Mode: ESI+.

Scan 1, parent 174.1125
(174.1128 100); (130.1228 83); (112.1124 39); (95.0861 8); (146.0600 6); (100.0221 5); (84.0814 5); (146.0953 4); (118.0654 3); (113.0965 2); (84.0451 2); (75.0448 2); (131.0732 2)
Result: Composition C8H16NO3+; not identified further. May be an in-source fragment. Retention 274 s.
Peak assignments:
- 84.0814 C5H10N+ (loss of C3H6O3)
- 95.0861 C7H11+ (loss of CH5NO3)
- 112.1124 C7H14N+ (loss of CH2O3)
- 130.1228 C7H16NO+ (loss of CO2)
- 174.1128 C8H16NO3+ precursor

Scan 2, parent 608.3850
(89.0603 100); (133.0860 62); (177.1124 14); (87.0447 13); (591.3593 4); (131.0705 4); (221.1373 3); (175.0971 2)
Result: Tentative: HO-PEG13-OH (C26H54O14, [M+NH4]+), OCCOCCOCCOCCOCCOCCOCCOCCOCCOCCOCCOCCOCCO, or a close isomer. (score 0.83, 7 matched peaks). Retention 278 s.
Peak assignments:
- 87.0447 C4H7O2+
- 89.0603 C4H9O2+
- 177.1124 C8H17O4+

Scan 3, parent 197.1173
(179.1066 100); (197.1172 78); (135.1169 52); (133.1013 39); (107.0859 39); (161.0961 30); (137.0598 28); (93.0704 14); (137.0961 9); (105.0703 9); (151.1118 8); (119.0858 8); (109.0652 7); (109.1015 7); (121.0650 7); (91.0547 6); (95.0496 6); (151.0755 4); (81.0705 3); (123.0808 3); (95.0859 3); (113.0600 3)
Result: Putatively Loliolide (C11H16O3, [M+H]+): C1(O)CC(C)(C)C2=CC(=O)OC2(C)C1 No standard was run, so an isomer is possible. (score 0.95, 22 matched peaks). Retention 287 s.
Peak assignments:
- 81.0705 C6H9+
- 91.0547 C7H7+
- 93.0704 C7H9+
- 95.0496 C6H7O+
- 95.0859 C7H11+
- 105.0703 C8H9+ (loss of C3H8O3)
- 107.0859 C8H11+ (loss of C3H6O3)
- 109.0652 C7H9O+ (loss of C4H8O2)
- 109.1015 C8H13+ (loss of C3H4O3)
- 113.0600 C6H9O2+ (loss of C5H8O)
- 119.0858 C9H11+ (loss of C2H6O3)
- 121.0650 C8H9O+ (loss of C3H8O2)
- 123.0808 C8H11O+ (loss of C3H6O2)
- 135.1169 C10H15+ (loss of CH2O3)
- 137.0598 C8H9O2+ (loss of C3H8O)
- 137.0961 C9H13O+ (loss of C2H4O2)
- 151.0755 C9H11O2+ (loss of C2H6O)
- 151.1118 C10H15O+ (loss of CH2O2)
- 161.0961 C11H13O+ (loss of 2 H2O)
- 179.1066 C11H15O2+ (loss of H2O)
- 197.1172 C11H17O3+ precursor

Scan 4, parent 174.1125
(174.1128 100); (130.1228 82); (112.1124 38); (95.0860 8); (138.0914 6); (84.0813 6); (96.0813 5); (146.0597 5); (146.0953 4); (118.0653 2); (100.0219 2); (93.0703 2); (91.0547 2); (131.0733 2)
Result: Composition C8H16NO3+; not identified further. May be an in-source fragment. Retention 287 s.
Peak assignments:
- 84.0813 C5H10N+ (loss of C3H6O3)
- 95.0860 C7H11+ (loss of CH5NO3)
- 96.0813 C6H10N+ (loss of C2H6O3)
- 112.1124 C7H14N+ (loss of CH2O3)
- 130.1228 C7H16NO+ (loss of CO2)
- 138.0914 C8H12NO+ (loss of 2 H2O)
- 174.1128 C8H16NO3+ precursor

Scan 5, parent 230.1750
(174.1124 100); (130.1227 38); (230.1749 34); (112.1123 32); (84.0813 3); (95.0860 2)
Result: Composition C12H24NO3+; not identified further. Retention 286 s.
Peak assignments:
- 112.1123 C7H14N+
- 130.1227 C7H16NO+
- 174.1124 C8H16NO3+ (loss of C4H8)
- 230.1749 C12H24NO3+ precursor

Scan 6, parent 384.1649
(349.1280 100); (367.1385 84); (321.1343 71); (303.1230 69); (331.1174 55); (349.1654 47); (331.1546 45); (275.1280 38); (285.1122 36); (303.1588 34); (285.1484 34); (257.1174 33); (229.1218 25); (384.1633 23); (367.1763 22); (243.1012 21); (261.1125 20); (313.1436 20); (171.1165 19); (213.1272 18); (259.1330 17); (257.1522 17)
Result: Composition C18H26NO8+; not identified further. Retention 281 s.
Peak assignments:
- 171.1165 C13H15+
- 213.1272 C15H17O+
- 229.1218 C15H17O2+
- 243.1012 C15H15O3+
- 257.1174 C16H17O3+
- 259.1330 C16H19O3+
- 261.1125 C15H17O4+
- 275.1280 C16H19O4+
- 285.1122 C17H17O4+ (loss of CH9NO4)
- 303.1230 C17H19O5+ (loss of CH7NO3)
- 321.1343 C17H21O6+ (loss of CH5NO2)
- 331.1174 C18H19O6+ (loss of 2 H2O + NH3)
- 349.1280 C18H21O7+ (loss of H2O + NH3)
- 367.1385 C18H23O8+ (loss of NH3)
- 384.1633 C18H26NO8+ precursor

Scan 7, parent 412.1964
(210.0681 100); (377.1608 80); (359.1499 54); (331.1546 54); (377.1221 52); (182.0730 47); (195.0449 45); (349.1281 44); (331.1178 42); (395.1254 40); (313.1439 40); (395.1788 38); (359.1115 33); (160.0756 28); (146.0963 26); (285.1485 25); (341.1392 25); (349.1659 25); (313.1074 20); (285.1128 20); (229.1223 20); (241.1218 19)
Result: Composition C20H30NO8+; not identified further. Retention 285 s.
Peak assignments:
- 160.0756 C10H10NO+
- 182.0730 C13H10O+•
- 195.0449 C13H7O2+
- 210.0681 C14H10O2+•
- 229.1223 C15H17O2+
- 285.1128 C17H17O4+
- 285.1485 C18H21O3+
- 313.1074 C18H17O5+ (loss of C2H13NO3)
- 313.1439 C19H21O4+ (loss of CH9NO4)
- 331.1178 C18H19O6+ (loss of C2H11NO2)
- 331.1546 C19H23O5+ (loss of CH7NO3)
- 341.1392 C20H21O5+ (loss of H9NO3)
- 349.1281 C18H21O7+ (loss of C2H9NO)
- 349.1659 C19H25O6+ (loss of CH5NO2)
- 359.1499 C20H23O6+ (loss of 2 H2O + NH3)
- 377.1608 C20H25O7+ (loss of H2O + NH3)

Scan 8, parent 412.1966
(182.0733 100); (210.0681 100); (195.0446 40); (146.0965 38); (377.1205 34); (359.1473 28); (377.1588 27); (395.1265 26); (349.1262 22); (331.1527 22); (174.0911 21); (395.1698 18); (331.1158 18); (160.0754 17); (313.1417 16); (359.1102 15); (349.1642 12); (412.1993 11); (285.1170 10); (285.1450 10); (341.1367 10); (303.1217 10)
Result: Composition C20H30NO8+; not identified further. Retention 276 s.
Peak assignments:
- 160.0754 C10H10NO+
- 174.0911 C11H12NO+
- 182.0733 C13H10O+•
- 195.0446 C13H7O2+
- 210.0681 C14H10O2+•
- 349.1642 C19H25O6+ (loss of CH5NO2)
- 395.1698 C20H27O8+ (loss of NH3)
- 412.1993 C20H30NO8+ precursor

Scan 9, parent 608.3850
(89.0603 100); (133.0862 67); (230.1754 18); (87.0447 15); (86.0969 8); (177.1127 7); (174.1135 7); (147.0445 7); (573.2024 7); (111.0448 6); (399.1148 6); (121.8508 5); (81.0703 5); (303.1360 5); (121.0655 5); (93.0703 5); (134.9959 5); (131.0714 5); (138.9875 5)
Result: HO-PEG13-OH, OCCOCCOCCOCCOCCOCCOCCOCCOCCOCCOCCOCCOCCO; C26H54O14, [M+NH4]+. No standard was run. Retention 284 s.
Peak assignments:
- 81.0703 C6H9+
- 87.0447 C4H7O2+
- 89.0603 C4H9O2+
- 93.0703 C7H9+
- 111.0448 C6H7O2+
- 121.0655 C8H9O+
- 131.0714 C6H11O3+
- 138.9875 C2H3O7+
- 147.0445 C9H7O2+
- 174.1135 C8H16NO3+
- 177.1127 C8H17O4+
- 230.1754 C12H24NO3+
Chance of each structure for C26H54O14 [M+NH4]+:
- 93% HO-PEG13-OH, OCCOCCOCCOCCOCCOCCOCCOCCOCCOCCOCCOCCOCCO
- 7% none of these

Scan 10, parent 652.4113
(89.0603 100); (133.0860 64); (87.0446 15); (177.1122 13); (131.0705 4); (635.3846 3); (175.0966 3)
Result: Level 3: C28H58O15 | [M+NH4]+ | HO-PEG14-OH or isomer | OCCOCCOCCOCCOCCOCCOCCOCCOCCOCCOCCOCCOCCOCCO. Retention 277 s.
Peak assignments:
- 87.0446 C4H7O2+
- 89.0603 C4H9O2+
- 131.0705 C6H11O3+
- 175.0966 C8H15O4+
- 177.1122 C8H17O4+

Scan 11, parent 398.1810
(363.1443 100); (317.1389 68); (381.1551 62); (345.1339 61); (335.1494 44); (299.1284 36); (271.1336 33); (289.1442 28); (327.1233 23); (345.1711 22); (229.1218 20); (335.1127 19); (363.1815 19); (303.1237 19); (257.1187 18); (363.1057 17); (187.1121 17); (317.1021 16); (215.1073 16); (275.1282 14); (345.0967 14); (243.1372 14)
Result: Composition C19H28NO8+; not identified further. Retention 282 s.
Peak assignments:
- 187.1121 C13H15O+
- 215.1073 C14H15O2+
- 257.1187 C16H17O3+
- 271.1336 C17H19O3+
- 275.1282 C16H19O4+
- 289.1442 C17H21O4+
- 299.1284 C18H19O4+ (loss of CH9NO4)
- 303.1237 C17H19O5+ (loss of C2H9NO3)
- 317.1021 C17H17O6+ (loss of C2H11NO2)
- 317.1389 C18H21O5+ (loss of CH7NO3)
- 327.1233 C19H19O5+ (loss of H9NO3)
- 335.1127 C17H19O7+ (loss of C2H9NO)
- 335.1494 C18H23O6+ (loss of CH5NO2)
- 345.1339 C19H21O6+ (loss of 2 H2O + NH3)
- 363.1443 C19H23O7+ (loss of H2O + NH3)
- 381.1551 C19H25O8+ (loss of NH3)

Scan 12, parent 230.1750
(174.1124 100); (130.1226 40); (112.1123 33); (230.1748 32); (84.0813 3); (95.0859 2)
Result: Composition C12H24NO3+; not identified further. Retention 280 s.
Peak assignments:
- 112.1123 C7H14N+
- 130.1226 C7H16NO+
- 174.1124 C8H16NO3+ (loss of C4H8)
- 230.1748 C12H24NO3+ precursor

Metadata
Source given for the study: environmental samples
MS platform: Q Exactive
Preparation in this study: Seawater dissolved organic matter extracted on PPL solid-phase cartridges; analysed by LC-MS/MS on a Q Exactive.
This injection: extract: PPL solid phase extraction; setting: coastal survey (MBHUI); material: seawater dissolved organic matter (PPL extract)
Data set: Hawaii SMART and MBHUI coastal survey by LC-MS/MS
